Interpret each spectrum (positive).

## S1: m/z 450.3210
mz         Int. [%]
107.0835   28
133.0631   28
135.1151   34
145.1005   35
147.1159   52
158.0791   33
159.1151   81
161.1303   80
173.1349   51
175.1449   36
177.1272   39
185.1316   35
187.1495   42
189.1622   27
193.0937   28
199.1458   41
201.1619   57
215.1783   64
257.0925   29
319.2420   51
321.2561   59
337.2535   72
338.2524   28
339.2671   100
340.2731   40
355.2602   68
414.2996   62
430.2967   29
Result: Formula C26H43NO5, ion [M+H]+. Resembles Glycoursodeoxycholic acid (CC(CCC(=O)NCC(=O)O)C1CCC2C3C(O)CC4CC(O)CCC4(C)C3CCC12C) but not peak for peak; possibly an isomer. Could also be Glycohyodeoxycholic acid (CC(CCC(=O)NCC(=O)O)C1CCC2C3CC(O)C4CC(O)CCC4(C)C3CCC12C). Compound class: Steroids and steroid derivatives. Retention 7.4 min.
Fragment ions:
135.1151 C10H15+
145.1005 C11H13+
147.1159 C11H15+
158.0791 C7H12NO3+
159.1151 C12H15+
161.1303 C12H17+
177.1272 C12H17O+
185.1316 C14H17+
189.1622 C14H21+
199.1458 C15H19+
201.1619 C15H21+
215.1783 C16H23+
321.2561 C24H33+
339.2671 C24H35O+
414.2996 C26H40NO3+ (2 H2O lost)

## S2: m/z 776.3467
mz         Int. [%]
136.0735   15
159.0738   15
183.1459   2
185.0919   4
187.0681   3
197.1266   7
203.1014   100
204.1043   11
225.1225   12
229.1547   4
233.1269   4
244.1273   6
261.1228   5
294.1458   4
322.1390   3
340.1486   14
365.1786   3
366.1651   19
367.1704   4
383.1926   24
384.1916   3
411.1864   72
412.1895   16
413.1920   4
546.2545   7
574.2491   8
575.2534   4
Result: Likely formula C35H49N7O13 ([M+H]+, ion C35H50N7O13+). Likely class: Polypeptides. Retention 6.9 min.
Chance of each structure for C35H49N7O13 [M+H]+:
CC(C)CC(NC(=O)C1CCC(=O)N1)C(=O)NC(CC(=O)O)C(=O)NC(C)C(=O)NC(Cc1ccc(O)cc1)C(=O)N1CCCC1C(=O)NC(CO)C(=O)O (in silico): 0.10
not listed: 0.90
Fragment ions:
136.0735 C6H8N4+•
197.1266 C10H17N2O2+
225.1225 C11H17N2O3+
261.1228 C14H17N2O3+
383.1926 C22H27N2O4+

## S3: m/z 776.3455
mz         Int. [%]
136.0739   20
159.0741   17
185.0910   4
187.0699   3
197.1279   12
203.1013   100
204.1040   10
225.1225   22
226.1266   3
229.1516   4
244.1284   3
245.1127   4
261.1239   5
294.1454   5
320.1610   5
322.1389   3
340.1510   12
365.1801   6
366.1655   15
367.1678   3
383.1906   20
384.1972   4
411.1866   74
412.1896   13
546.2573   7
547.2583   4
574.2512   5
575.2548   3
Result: Likely formula C35H49N7O13 ([M+H]+, ion C35H50N7O13+). Likely class: Polypeptides. Retention 7.5 min.
Chance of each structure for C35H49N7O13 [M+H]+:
CC(C)CC(NC(=O)C1CCC(=O)N1)C(=O)NC(CC(=O)O)C(=O)NC(C)C(=O)NC(Cc1ccc(O)cc1)C(=O)N1CCCC1C(=O)NC(CO)C(=O)O (in silico): 0.10
not listed: 0.90
Fragment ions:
136.0739 C8H10NO+
197.1279 C10H17N2O2+
225.1225 C11H17N2O3+
574.2512 C32H36N3O7+

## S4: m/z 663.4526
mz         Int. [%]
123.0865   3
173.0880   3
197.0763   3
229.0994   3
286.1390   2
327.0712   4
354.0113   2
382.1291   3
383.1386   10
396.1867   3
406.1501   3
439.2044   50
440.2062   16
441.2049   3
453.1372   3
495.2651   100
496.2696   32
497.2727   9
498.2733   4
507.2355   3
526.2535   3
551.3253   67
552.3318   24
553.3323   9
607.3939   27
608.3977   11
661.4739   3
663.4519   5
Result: C42H63O4P, seen as [M+H]+. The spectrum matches Tris(2,4-di-tert-butylphenyl)phosphate, CC(C)(C)c1ccc(OP(=O)(Oc2ccc(C(C)(C)C)cc2C(C)(C)C)Oc2ccc(C(C)(C)C)cc2C(C)(C)C)c(C(C)(C)C)c1 (MSI level 2). Retention 10.2 min.
Fragment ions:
383.1386 C22H24O4P+
495.2651 C30H40O4P+
551.3253 C34H48O4P+
552.3318 C34H49O4P+•
663.4519 C42H64O4P+ precursor

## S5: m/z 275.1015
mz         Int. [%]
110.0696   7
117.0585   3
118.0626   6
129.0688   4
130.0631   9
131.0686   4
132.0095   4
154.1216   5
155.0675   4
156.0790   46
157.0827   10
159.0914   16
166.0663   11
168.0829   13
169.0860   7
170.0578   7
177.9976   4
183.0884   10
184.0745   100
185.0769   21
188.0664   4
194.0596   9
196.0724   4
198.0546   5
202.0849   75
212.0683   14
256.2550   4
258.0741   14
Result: C14H15N2O4+ fits the precursor and fragments; [M+H]+ of C14H14N2O4. Structure not assigned. Retention 7.7 min.
Fragment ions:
129.0688 C10H9+
156.0790 C11H10N+
159.0914 C10H11N2+
170.0578 C11H8NO+
184.0745 C12H10NO+ (C2H5NO3 lost)
194.0596 C13H8NO+ (CH7NO3 lost)
198.0546 C12H8NO2+ (C2H7NO2 lost)
202.0849 C12H12NO2+ (C2H3NO2 lost)
212.0683 C13H10NO2+ (CH5NO2 lost)
258.0741 C14H12NO4+ (NH3 lost)

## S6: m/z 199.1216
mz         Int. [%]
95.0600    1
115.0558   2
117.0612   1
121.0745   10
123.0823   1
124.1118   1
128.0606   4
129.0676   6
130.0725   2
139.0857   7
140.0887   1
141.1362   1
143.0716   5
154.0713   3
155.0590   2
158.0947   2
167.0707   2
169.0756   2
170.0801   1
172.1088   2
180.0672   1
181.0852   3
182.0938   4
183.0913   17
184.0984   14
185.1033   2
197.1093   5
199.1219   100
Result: Likely formula C13H14N2 ([M+H]+, ion C13H15N2+). Retention 7.1 min.
Chance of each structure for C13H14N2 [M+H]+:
3-benzyl-2,5-dimethylpyrazine, Cc1cnc(C)c(Cc2ccccc2)n1: 0.15
2-benzyl-3,5-dimethylpyrazine, Cc1cnc(Cc2ccccc2)c(C)n1: 0.07
5-benzyl-2,3-dimethylpyrazine, Cc1ncc(Cc2ccccc2)nc1C: 0.07
not listed: 0.71
Fragment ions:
95.0600 C5H7N2+
121.0745 C7H9N2+ (C6H6 lost)
128.0606 C10H8+•
143.0716 C10H9N+•
155.0590 C10H7N2+ (C3H8 lost)
158.0947 C11H12N+ (C2H3N lost)
167.0707 C12H9N+•
169.0756 C11H9N2+ (C2H6 lost)
183.0913 C12H11N2+ (CH4 lost)
184.0984 C12H12N2+•
199.1219 C13H15N2+ precursor

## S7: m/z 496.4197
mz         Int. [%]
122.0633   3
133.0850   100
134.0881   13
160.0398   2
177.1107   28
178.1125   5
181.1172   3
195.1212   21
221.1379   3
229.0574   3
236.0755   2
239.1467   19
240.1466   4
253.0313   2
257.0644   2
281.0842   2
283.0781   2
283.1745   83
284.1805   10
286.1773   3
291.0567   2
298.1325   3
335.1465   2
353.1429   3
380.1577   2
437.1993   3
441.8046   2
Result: Likely formula C26H54O7 ([M+NH4]+, ion C26H58NO7+). Likely class: Organooxygen compounds. Retention 9.9 min.
Chance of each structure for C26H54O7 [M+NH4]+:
3,6,9,12,15,18-Hexaoxadotriacontan-1-ol, CCCCCCCCCCCCCCOCCOCCOCCOCCOCCOCCO: 0.43
CCCCCCCCCCCCC(C)OCCOCCOCCOCCOCCOCCO (in silico): 0.07
not listed: 0.50
Fragment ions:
195.1212 C8H19O5+
239.1467 C10H23O6+
283.1745 C12H27O7+

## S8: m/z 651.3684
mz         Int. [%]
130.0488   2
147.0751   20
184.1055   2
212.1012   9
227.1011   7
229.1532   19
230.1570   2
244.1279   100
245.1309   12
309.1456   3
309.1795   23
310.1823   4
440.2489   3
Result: Likely formula C31H50N6O9 ([M+H]+, ion C31H51N6O9+). Retention 6.9 min.
Fragment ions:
147.0751 C5H11N2O3+
212.1012 C9H14N3O3+
229.1532 C11H21N2O3+
244.1279 C10H18N3O4+

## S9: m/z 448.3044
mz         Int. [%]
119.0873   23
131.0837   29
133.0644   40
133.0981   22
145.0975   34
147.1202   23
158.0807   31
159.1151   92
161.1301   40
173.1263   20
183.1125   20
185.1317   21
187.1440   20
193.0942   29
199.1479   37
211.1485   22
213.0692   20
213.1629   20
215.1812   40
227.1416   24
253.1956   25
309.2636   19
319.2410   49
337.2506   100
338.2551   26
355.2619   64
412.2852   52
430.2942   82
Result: Composition C26H42NO5+; not identified further. Retention 7.5 min.
Fragment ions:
131.0837 C10H11+
133.0644 C9H9O+
158.0807 C7H12NO3+
159.1151 C12H15+
185.1317 C14H17+
199.1479 C15H19+
213.0692 C17H9+
213.1629 C16H21+
227.1416 C16H19O+
319.2410 C24H31+
337.2506 C24H33O+
355.2619 C24H35O2+ (C2H7NO3 lost)
430.2942 C26H40NO4+ (H2O lost)

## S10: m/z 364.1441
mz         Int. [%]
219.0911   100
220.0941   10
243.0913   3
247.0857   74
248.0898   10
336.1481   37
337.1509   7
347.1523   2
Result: Likely formula C24H17N3O ([M+H]+, ion C24H18N3O+). Likely class: Indoles and derivatives. Retention 7.4 min.
Chance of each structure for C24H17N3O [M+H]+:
Trisindoline, O=C1Nc2ccccc2C1(c1c[nH]c2ccccc12)c1c[nH]c2ccccc12: 0.30
3,3-bis(1H-indol-2-yl)-1H-indol-2-one, O=C1Nc2ccccc2C1(c1cc2ccccc2[nH]1)c1cc2ccccc2[nH]1: 0.10
O=C1Nc2ccccc2C1(c1cc2ccccc2[nH]1)c1c[nH]c2ccccc12 (in silico): 0.03
not listed: 0.57
Fragment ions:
219.0911 C15H11N2+
247.0857 C16H11N2O+
336.1481 C23H18N3+ (CO lost)

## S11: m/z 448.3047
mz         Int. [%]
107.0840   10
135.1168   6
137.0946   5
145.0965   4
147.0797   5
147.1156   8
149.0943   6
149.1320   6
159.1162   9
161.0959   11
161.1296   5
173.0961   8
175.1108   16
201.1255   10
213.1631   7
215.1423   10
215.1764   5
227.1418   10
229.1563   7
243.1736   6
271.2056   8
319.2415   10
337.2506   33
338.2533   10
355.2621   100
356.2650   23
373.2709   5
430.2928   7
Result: Composition C26H42NO5+; not identified further. Likely class: Steroids and steroid derivatives. Retention 7.7 min.
Fragment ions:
107.0840 C8H11+
135.1168 C10H15+
137.0946 C9H13O+
147.0797 C10H11O+
147.1156 C11H15+
149.0943 C10H13O+
149.1320 C11H17+
159.1162 C12H15+
161.0959 C11H13O+
175.1108 C12H15O+
201.1255 C14H17O+
213.1631 C16H21+
215.1423 C15H19O+
227.1418 C16H19O+
229.1563 C16H21O+
243.1736 C17H23O+
319.2415 C24H31+
337.2506 C24H33O+
355.2621 C24H35O2+ (C2H7NO3 lost)
373.2709 C24H37O3+ (C2H5NO2 lost)
430.2928 C26H40NO4+ (H2O lost)

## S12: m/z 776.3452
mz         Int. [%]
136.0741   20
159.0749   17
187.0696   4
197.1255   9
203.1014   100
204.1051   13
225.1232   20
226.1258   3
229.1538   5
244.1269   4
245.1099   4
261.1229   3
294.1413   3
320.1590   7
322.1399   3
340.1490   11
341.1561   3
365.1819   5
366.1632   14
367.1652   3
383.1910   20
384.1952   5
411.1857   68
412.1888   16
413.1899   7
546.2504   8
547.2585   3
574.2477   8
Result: Likely formula C35H49N7O13 ([M+H]+, ion C35H50N7O13+). Likely class: Polypeptides. Retention 7.5 min.
Chance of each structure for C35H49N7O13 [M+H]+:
CC(C)CC(NC(=O)C1CCC(=O)N1)C(=O)NC(CC(=O)O)C(=O)NC(C)C(=O)NC(Cc1ccc(O)cc1)C(=O)N1CCCC1C(=O)NC(CO)C(=O)O (in silico): 0.10
not listed: 0.90
Fragment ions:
136.0741 C8H10NO+
159.0749 C6H11N2O3+
187.0696 C7H11N2O4+
225.1232 C14H15N3+•
229.1538 C11H21N2O3+
383.1910 C17H27N4O6+

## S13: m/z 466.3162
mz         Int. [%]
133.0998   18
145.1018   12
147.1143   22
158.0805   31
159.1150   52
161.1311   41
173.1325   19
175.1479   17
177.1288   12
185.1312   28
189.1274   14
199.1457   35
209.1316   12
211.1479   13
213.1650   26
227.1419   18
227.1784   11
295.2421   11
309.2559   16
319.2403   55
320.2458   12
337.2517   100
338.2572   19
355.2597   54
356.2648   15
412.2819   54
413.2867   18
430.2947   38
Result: [M+H]+, C26H43NO6, C(CC(C)C1CCC2C3C(O)C(O)C4CC(O)CCC4(C)C3CCC12C)C(=O)NCC(=O)O, glycohyocholic acid [level 2]. Retention 7.1 min.
Fragment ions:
133.0998 C10H13+
158.0805 C7H12NO3+ from *C(C)CCC(=O)NCC(=O)O
159.1150 C12H15+
161.1311 C12H17+
175.1479 C13H19+
185.1312 C14H17+
199.1457 C15H19+
209.1316 C16H17+
211.1479 C16H19+
227.1419 C16H19O+
227.1784 C17H23+
309.2559 C23H33+
319.2403 C24H31+
337.2517 C24H33O+
355.2597 C24H35O2+
412.2819 C26H38NO3+ (3 H2O lost)
430.2947 C26H40NO4+ (2 H2O lost)

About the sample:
Source: Staphylococcus aureus
Instrument: maXis
Preparation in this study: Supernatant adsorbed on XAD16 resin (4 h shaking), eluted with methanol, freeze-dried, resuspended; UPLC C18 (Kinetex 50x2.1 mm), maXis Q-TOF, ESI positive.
Material: culture supernatant XAD16 extract
Method: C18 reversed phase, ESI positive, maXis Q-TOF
Medium: BHI liquid medium
Treatment: monoculture
Setting: anaerobic culture
Strain: JE2
Dataset: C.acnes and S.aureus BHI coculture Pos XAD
